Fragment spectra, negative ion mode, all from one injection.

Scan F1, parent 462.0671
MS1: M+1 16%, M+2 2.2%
strong (>30%): 96.9684 [H2O4P- dihydrogen phosphate] 78.9575 [O3P- metaphosphate]
medium (5-30%): 346.0540 [C10H13N5O7P- from *Nc1ncnc2c1ncn2C1OC(COP(=O)(O)O)C(O)C1O] 462.0650 [precursor] 250.0583 [C7H13N3O5P-] 266.0876 [C10H12N5O4- loss of C4H5O7P] 134.0468 [C5H4N5- deprotonated adenine] 211.0027
weak (<5%): 232.0476 400.0670 444.0584 364.0892 192.9900 150.9789 418.0799 138.9792 267.9341 143.8136
Assignment: C14H18N5O11P, seen as [M-H]-; assigned to N(6)-(1,2-dicarboxyethyl)-AMP, O=C(O)CC(Nc1ncnc2c1ncn2C1OC(COP(=O)(O)O)C(O)C1O)C(=O)O. Likely class: Purine nucleotides. Estimated probability 0.93. RT 215 s. CE 30.
Candidates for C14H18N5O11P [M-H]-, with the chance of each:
  N(6)-(1,2-dicarboxyethyl)-AMP, O=C(O)CC(Nc1ncnc2c1ncn2C1OC(COP(=O)(O)O)C(O)C1O)C(=O)O, p=93%
  not listed, p=7%

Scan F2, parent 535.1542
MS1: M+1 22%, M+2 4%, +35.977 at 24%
strong (>30%): 267.0747 [C15H11N2O3-]
medium (5-30%): 135.0293 268.0743
weak (<5%): 68.9253 216.0025
Assignment: The ion is C20H23N8O10-. Likely class: Purine nucleosides. Estimated probability 0.99. RT 177 s. CE 30.

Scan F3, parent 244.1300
strong (>30%): 130.0856 [C6H12NO2- loss of C4H6N2O2] 113.0339 [C4H5N2O2- loss of C6H13NO2] 244.1307 [precursor]
medium (5-30%): 227.1018 [C10H15N2O4- loss of NH3] 98.0237 [C4H4NO2- loss of C6H14N2O2] 141.1023 [C7H13N2O- loss of C3H5NO3] 183.1132 [C9H15N2O2- loss of CH3NO2] 210.0779 180.9877 182.1293 [C9H16N3O- loss of CH2O3]
weak (<5%): 131.0892 72.9119 140.0703 58.0283 166.0867 201.1106 165.1024 97.0871
Assignment: The ion is C10H18N3O4-. Likely class: Carboxylic acids and derivatives. Estimated probability 1.00. RT 244 s. CE 30.

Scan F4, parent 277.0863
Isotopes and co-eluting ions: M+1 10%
strong (>30%): 128.0345 [C5H6NO3- from *C(=O)CCC(N)C(=O)O] 148.0435 [C5H10NO2S- from *NC(CCSC)C(=O)O]
medium (5-30%): 259.0748 [C10H15N2O4S- loss of H2O] 167.0819 [C8H11N2O2- loss of C2H6O3S] 241.0664 215.0871
weak (<5%): 72.9137 116.0996
Assignment: [M-H]-, C10H18N2O5S, CSCCC(NC(=O)CCC(N)C(=O)O)C(=O)O, gamma-Glutamylmethionine [level 2]. Compound class: Carboxylic acids and derivatives. RT 220 s. CE 30.

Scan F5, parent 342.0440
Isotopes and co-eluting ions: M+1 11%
strong (>30%): 238.0317 [C8H9NNaO6- loss of C3H4O4] 194.0420 [C7H9NNaO4- loss of C4H4O6]
medium (5-30%): 168.0262 [C5H7NNaO4- loss of C6H6O6] 166.0481 [C6H9NNaO3- loss of C5H4O7] 111.0076 [C5H3O3-] 342.0463 96.9684 192.0272 [C7H7NNaO4- loss of C4H6O6] 220.0228 [C10H6NO5- loss of CH7NaO5]
weak (<5%): 239.0383 [C7H11O9- loss of C4H2NNaO] 213.0020 [C8H5O7- loss of C3H8NNaO3] 280.0436 87.0075 236.0550 262.0347 173.0076 195.0457 129.0185
Assignment: Ion C11H13NNaO10-, likely [M+Na-2H]- of C11H15NO10; structure open. Likely class: Carboxylic acids and derivatives. Another ion of the same compound would help confirm this. Estimated probability 0.93. RT 127 s. CE 30.

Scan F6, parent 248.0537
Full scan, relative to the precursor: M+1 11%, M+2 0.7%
strong (>30%): 180.0652 [C9H10NO3- loss of CHNaO2]
medium (5-30%): 202.0471 [C9H9NNaO3- loss of CH2O2] 181.0687 163.0394 [C9H7O3- loss of CH4NNaO2]
weak (<5%): 188.0566 220.0606 72.0074 203.0506 93.0330
Assignment: The ion is C10H11NNaO5-. Likely class: Carboxylic acids and derivatives. Another ion of the same compound would help confirm this. Estimated probability 0.98. RT 127 s. CE 30.

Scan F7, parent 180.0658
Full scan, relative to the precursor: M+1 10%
strong (>30%): 180.0652 [precursor] 163.0393 [C9H7O3- loss of NH3]
medium (5-30%): 119.0486 [C8H7O- loss of CH3NO2] 72.0075 93.0330 [C6H5O- from *c1ccc(O)cc1]
weak (<5%): 92.9182 136.9093 164.0431 58.9931 106.0410 112.9838 162.0565 89.0225 136.0759 [C8H10NO- loss of CO2] 107.0487 [C7H7O- from *Cc1ccc(O)cc1] 120.0528 61.9871
Assignment: Neutral formula C9H11NO3 ([M-H]-); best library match Tyrosine, SMILES c1cc(O)ccc1CC(N)C(=O)O. May be an in-source fragment of F6. RT 125 s. CE 30.

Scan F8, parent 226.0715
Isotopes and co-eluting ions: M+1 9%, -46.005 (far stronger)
strong (>30%): 180.0653 [C9H10NO3- loss of CH2O2]
medium (5-30%): 69.9244 96.9684 162.9978 75.0075 [C2H3O3- loss of C8H9NO2] 142.9911 128.0345 [C5H6NO3- loss of C5H6O2] 181.0709
Assignment: The ion is C10H12NO5-. Estimated probability 0.92. RT 127 s. CE 30.

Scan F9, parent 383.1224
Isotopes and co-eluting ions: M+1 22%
strong (>30%): 180.0652 [C9H10NO3-] 202.0472 [C9H9NNaO3- loss of C9H11NO3]
medium (5-30%): 383.1229 [precursor]
weak (<5%): 181.0687 220.0574 163.0392 69.9012 203.0506
Assignment: The ion is C18H20N2NaO6-. Another ion of the same compound would help confirm this. Estimated probability 0.97. RT 126 s. CE 30.

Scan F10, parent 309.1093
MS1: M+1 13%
strong (>30%): 128.0343 [C5H6NO3- loss of C9H11NO3] 180.0650 [C9H10NO3- loss of C5H7NO3]
medium (5-30%): 127.0493 167.0446 [C7H7N2O3- loss of C7H10O3] 291.0999 247.1100 185.0550 [C7H9N2O4- loss of C7H8O2]
weak (<5%): 163.0393 [C9H7O3- from *C(Cc1ccc(O)cc1)C(=O)O] 187.9100 204.9882 181.0686 99.9282 208.0708 73.0076 175.8105
Assignment: [M-H]- of Glutamyltyrosine (C14H18N2O6); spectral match. NC(CCC(O)=NC(Cc1ccc(O)cc1)C(=O)O)C(=O)O. RT 252 s. CE 30.

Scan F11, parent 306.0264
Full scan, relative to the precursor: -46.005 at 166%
strong (>30%): 112.9837 [C2F3O2- loss of C6H11NO4S] 68.9943 [CF3-]
medium (5-30%): 143.0446 128.0345 114.0541 200.0168 [C5H5F3NO4- loss of C3H6O2S] 192.0323 [C6H10NO4S- loss of C2HF3O2] 160.0059 105.0179 237.0489 198.0566 [C6H10F2NO4- loss of C2HFO2S]
weak (<5%): 171.0410 254.0776 210.0895 179.0451 228.0662 215.8491 203.0671
Assignment: The ion is C8H11F3NO6S-. Another ion of the same compound would help confirm this. Estimated probability 0.98. RT 182 s. CE 30.

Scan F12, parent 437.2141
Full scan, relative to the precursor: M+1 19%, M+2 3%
strong (>30%): 218.1014 [C9H16NO5-] 88.0389 [C3H6NO2-]
medium (5-30%): 146.0814 [C6H12NO3-]
weak (<5%): 219.1071 71.0123
Assignment: The ion is C18H33N2O10-. Estimated probability 1.00. RT 270 s. CE 30.

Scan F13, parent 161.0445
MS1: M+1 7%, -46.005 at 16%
strong (>30%): 99.0435 [C5H7O2- loss of CH2O3] 161.0438 [precursor] 101.0037 57.0330
medium (5-30%): 59.0126 [C2H3O2- loss of C4H6O3] 116.9982 143.0333 [C6H7O4- loss of H2O] 100.0078
weak (<5%): 117.9985 86.0085 115.0191 72.9917 157.8603 71.0123 111.0486 131.0337 132.9800
Assignment: The ion is C6H9O5-. Estimated probability 0.92. RT 156 s. CE 30.

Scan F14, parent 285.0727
strong (>30%): 128.0344 [C5H6NO3- loss of C6H7NO4] 96.0073 155.0446 [C6H7N2O3- loss of C5H6O4]
medium (5-30%): 182.0454 [C8H8NO4- loss of C3H5NO3] 58.0283 226.0342 [C9H8NO6- loss of C2H5NO]
weak (<5%): 96.9919 [C4HO3- loss of C7H12N2O4] 285.0710 [precursor] 129.0185 218.0678 84.0440 240.0508 138.0545 147.8335 154.8928 75.0963
Assignment: The ion is C11H13N2O7-. Likely class: Carboxylic acids and derivatives. Estimated probability 1.00. RT 133 s. CE 30.

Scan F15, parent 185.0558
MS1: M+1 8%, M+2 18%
strong (>30%): 74.0234 [C2H4NO2- loss of C5H5NO2] 100.0029 [C3H2NO3- loss of C4H7NO]
medium (5-30%): 84.0440 [C4H6NO- loss of C3H3NO3] 99.0547 [C4H7N2O- loss of C3H2O3] 71.0237 [C2H3N2O- loss of C5H6O3] 96.9684 185.0574 [precursor] 141.0662 [C6H9N2O2- loss of CO2] 78.9574 57.0333 [C3H5O- loss of C4H4N2O3] 167.9084 101.0036 177.7973 123.0550 [C6H7N2O- loss of CH2O3]
weak (<5%): 141.8674 50.0717
Assignment: The ion is C7H9N2O4-. Possibly formed in the source. Estimated probability 0.97. RT 219 s. CE 30.

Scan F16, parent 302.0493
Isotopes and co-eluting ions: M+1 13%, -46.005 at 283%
strong (>30%): 110.0235 [C5H4NO2- loss of C4H7F3O5] 128.0344 [C5H6NO3- loss of C4H5F3O4]
medium (5-30%): 240.0508 [C7H11FNO7- loss of C2F2] 196.0599 188.0567 111.0075 [C5H3O3- loss of C4H8F3NO4]
weak (<5%): 284.0421 146.0444 170.0439 152.0704 241.0558
Assignment: The ion is C9H11F3NO7-. Likely class: Carboxylic acids and derivatives. Another ion of the same compound would help confirm this. Estimated probability 0.98. RT 126 s. CE 30.

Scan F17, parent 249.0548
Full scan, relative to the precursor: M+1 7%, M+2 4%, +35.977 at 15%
strong (>30%): 171.0408 [C6H7N2O4- loss of C2H6OS] 99.0546 127.0494 [C5H7N2O2- loss of C3H6O3S] 215.0660 [C8H11N2O5- loss of H2S]
medium (5-30%): 74.0234 [C2H4NO2- loss of C6H9NO3S] 203.0669 86.0236 [C3H4NO2- loss of C5H9NO3S] 113.0339 [C4H5N2O2- loss of C4H8O3S] 140.0341 [C6H6NO3- loss of C2H7NO2S] 87.0551 [C3H7N2O- loss of C5H6O4S] 109.0396 [C5H5N2O- loss of C3H8O4S] 128.0344 [C5H6NO3- loss of C3H7NO2S] 83.0602 [C4H7N2- loss of C4H6O5S] 143.0446 [C5H7N2O3- loss of C3H6O2S] 160.0059 [C5H6NO3S- loss of C3H7NO2] 89.0233 [C3H5O3- loss of C5H8N2O2S] 125.0349 [C5H5N2O2- loss of C3H8O3S]
weak (<5%): 71.0123
Assignment: Ion C8H13N2O5S-, likely [M-H]- of C8H14N2O5S; structure open. Likely class: Carboxylic acids and derivatives. Estimated probability 0.97. RT 178 s. CE 30.
Candidates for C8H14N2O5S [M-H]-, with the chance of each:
  CC(O)C(=O)NC(CS)C(=O)NCC(=O)O (in silico), p=17%
  not listed, p=83%

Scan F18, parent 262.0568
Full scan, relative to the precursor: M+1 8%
strong (>30%): 128.0345 [C5H6NO3- loss of C4H6O5] 146.0443 [C5H8NO4- loss of C4H4O4]
medium (5-30%): 96.0074 [C4H2NO2- loss of C5H10O6] 69.9916 226.0348 [C9H8NO6- loss of 2 H2O] 244.0475 158.0448 [C6H8NO4- loss of C3H4O4] 63.0581 180.0652
weak (<5%): 124.1406 182.0455 238.8418 181.0686 96.1154
Assignment: Ion C9H12NO8-, likely [M-H]- of C9H13NO8; structure open. Estimated probability 0.98. RT 128 s. CE 30.

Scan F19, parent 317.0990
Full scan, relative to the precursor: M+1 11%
strong (>30%): 128.0344 [C5H6NO3- loss of C7H11NO5] 146.0443 [C5H8NO4- loss of C7H9NO4]
medium (5-30%): 188.0571 [C10H8N2O2-•] 317.0990 [precursor] 213.0875 170.0460 299.0900 102.0545 [C4H8NO2-]
weak (<5%): 59.0121 281.0778 288.3403 129.0380 239.0660
Assignment: Ion C12H17N2O8-, likely [M-H]- of C12H18N2O8; structure open. Estimated probability 1.00. RT 162 s. CE 30.
Candidates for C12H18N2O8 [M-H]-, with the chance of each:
  CC(=O)NC(CCC(=O)NC(CCC(=O)O)C(=O)O)C(=O)O (in silico), p=14%
  CC(=O)NC(CCC(=O)O)C(=O)NC(CCC(=O)O)C(=O)O, p=9%
  not listed, p=77%

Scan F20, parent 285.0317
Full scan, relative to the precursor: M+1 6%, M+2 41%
strong (>30%): 171.0407 215.0660 [C8H11N2O5- loss of H3ClS] 249.0559
medium (5-30%): 127.0494 [C5H7N2O2- loss of C3H7ClO3S] 99.0547 [C4H7N2O- loss of C4H7ClO4S] 86.0235 [C3H4NO2- loss of C5H10ClNO3S] 74.0234 [C2H4NO2-] 203.0671 174.0222 [C6H8NO3S- loss of C2H6ClNO2] 150.0419
weak (<5%): 89.0233 [C3H5O3- loss of C5H9ClN2O2S] 125.0349 [C5H5N2O2- loss of C3H9ClO3S] 216.0718 143.0446 83.0603 140.0341 172.0447 113.0350
Assignment: Ion C8H14ClN2O5S-, likely [M+Cl]- of C8H14N2O5S; structure open. Another ion of the same compound would help confirm this. Estimated probability 0.91. RT 180 s. CE 30.

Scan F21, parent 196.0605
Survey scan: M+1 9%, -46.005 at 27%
strong (>30%): 110.0235 [C5H4NO2- loss of C4H6O2] 196.0600 [precursor] 135.0445 [C8H7O2- loss of CH3NO2] 179.0334 [C9H7O4- loss of NH3]
medium (5-30%): 152.0702 [C8H10NO2- loss of CO2] 128.0345 [C5H6NO3- loss of C4H4O] 109.0278 [C6H5O2- loss of C3H5NO2] 72.0076 [C2H2NO2- loss of C7H8O2] 122.0361 [C7H6O2-•] 134.0600 [C8H8NO- loss of CH2O3] 123.0433 [C7H7O2- loss of C2H3NO2] 86.0229 130.9910 96.9684 80.9640 154.0261 108.0196 150.0541 [C8H8NO2- loss of CH2O2]
Assignment: The ion is C9H10NO4-. Likely class: Carboxylic acids and derivatives. Estimated probability 0.92. RT 127 s. CE 30.

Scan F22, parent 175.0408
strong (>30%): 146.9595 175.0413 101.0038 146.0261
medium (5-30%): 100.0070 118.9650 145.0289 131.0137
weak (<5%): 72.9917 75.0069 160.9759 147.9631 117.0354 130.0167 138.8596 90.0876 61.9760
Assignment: No annotation. RT 254 s. CE 30.

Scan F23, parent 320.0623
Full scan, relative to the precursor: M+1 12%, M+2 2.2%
strong (>30%): 110.0235 [C5H4NO2-] 128.0345 [C5H6NO3- loss of C6H8O7] 240.0508
medium (5-30%): 111.0075 [C5H3O3-] 196.0599 [C9H10NO4- loss of C2H4O6] 216.0508 172.0597 [C7H10NO4- loss of C4H4O6]
weak (<5%): 284.0419 146.0444 241.0555 86.0228 129.0380
Assignment: Ion C11H14NO10-, likely [M-H]- of C11H15NO10; structure open. Likely class: Carboxylic acids and derivatives. Estimated probability 1.00. RT 127 s. CE 30.
Candidates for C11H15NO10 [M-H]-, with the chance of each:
  O=C(O)CCC(NC(=O)CC(O)(CC(=O)O)C(=O)O)C(=O)O, p=47%
  O=C(O)CCC(NC(=O)C(O)(CC(=O)O)CC(=O)O)C(=O)O, p=30%
  not listed, p=23%

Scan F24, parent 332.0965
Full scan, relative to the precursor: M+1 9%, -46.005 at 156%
strong (>30%): 112.9838 [C2F3O2-] 68.9944 [CF3-]
medium (5-30%): 226.0895 225.0936 [C9H15F2O4- loss of C2H2FNO3]
weak (<5%): 105.0159 227.0925 244.0981 314.1059 269.0984 113.9871 270.0977 313.1051 286.0781 104.0206
Assignment: The ion is C11H17F3NO7-. Another ion of the same compound would help confirm this. Estimated probability 0.98. RT 270 s. CE 30.

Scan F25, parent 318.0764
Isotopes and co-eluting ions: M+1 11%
strong (>30%): 128.0345 [C5H6NO3- loss of C6H10N2O3S] 177.0328 [C5H9N2O3S- loss of C6H7NO3]
medium (5-30%): 143.0447 [C5H7N2O3- loss of C6H9NO3S] 174.0221 [C6H8NO3S- loss of C5H8N2O3] 318.0764 [precursor]
weak (<5%): 74.0233 99.0547 129.0380 133.0426
Assignment: The ion is C11H16N3O6S-. Likely class: Carboxylic acids and derivatives. Estimated probability 0.98. RT 123 s. CE 30.

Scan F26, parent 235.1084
strong (>30%): 235.1084 [precursor] 88.0389 [C3H6NO2- loss of C9H9NO]
medium (5-30%): 102.9999 99.0549 [C4H7N2O- loss of C8H8O2] 103.9189 58.9931 102.0037 146.9374 191.0141
weak (<5%): 87.9238 174.0919 91.0539 159.0066 143.0446 192.1030 164.0710 145.0103 216.9996
Assignment: Ion C12H15N2O3-, likely [M-H]- of C12H16N2O3; structure open. Likely class: Carboxylic acids and derivatives. Estimated probability 0.98. RT 260 s. CE 30.

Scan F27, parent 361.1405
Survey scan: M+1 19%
strong (>30%): 180.0652 [C9H10NO3- loss of C9H11NO3]
medium (5-30%): 163.0394 [C9H7O3- loss of C9H14N2O3]
weak (<5%): 181.0689 184.0606 143.0446 93.0330 119.0486 72.0074 160.0059 310.1052 78.9574
Assignment: The ion is C18H21N2O6-. Likely class: Carboxylic acids and derivatives. Estimated probability 0.99. RT 127 s. CE 30.

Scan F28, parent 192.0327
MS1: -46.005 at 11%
strong (>30%): 114.0552 [C5H8NO2- loss of CH2O2S]
medium (5-30%): 192.0323 [precursor] 102.9473 158.0446 [C6H8NO4- loss of H2S]
weak (<5%): 115.0576 71.0124 [C3H3O2- loss of C3H7NO2S] 147.0079 105.0008 90.9321 111.0075 117.0354 87.9238 72.9917 89.0034
Assignment: The ion is C6H10NO4S-. Likely class: Carboxylic acids and derivatives. Estimated probability 1.00. RT 180 s. CE 30.

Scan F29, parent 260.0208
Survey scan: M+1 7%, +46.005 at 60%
strong (>30%): 114.0552 [C5H8NO2- loss of C2H3NaO4S] 192.0322 [C6H10NO4S- loss of CHNaO2]
medium (5-30%): 130.0858 158.0450 [C6H8NO4- loss of CH3NaO2S] 215.1412 128.0344 [C5H6NO3- loss of C2H5NaO3S] 241.1197
weak (<5%): 101.0036 171.1492 104.9996 188.8812 68.9970
Assignment: Ion C7H11NNaO6S-, likely [M-H+HCOONa]- of C6H11NO4S; structure open. Likely class: Carboxylic acids and derivatives. Another ion of the same compound would help confirm this. Estimated probability 0.93. RT 182 s. CE 30.

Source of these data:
Sample origin: Homo sapiens
MS platform: Agilent 6545 QTOF
Preparation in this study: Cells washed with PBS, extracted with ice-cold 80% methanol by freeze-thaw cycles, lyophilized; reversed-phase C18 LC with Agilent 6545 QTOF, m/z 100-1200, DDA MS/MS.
Material: breast cancer cells
Genotype: control (empty vector)
Extract: 80% methanol
Strain: MDA-MB-231
Sample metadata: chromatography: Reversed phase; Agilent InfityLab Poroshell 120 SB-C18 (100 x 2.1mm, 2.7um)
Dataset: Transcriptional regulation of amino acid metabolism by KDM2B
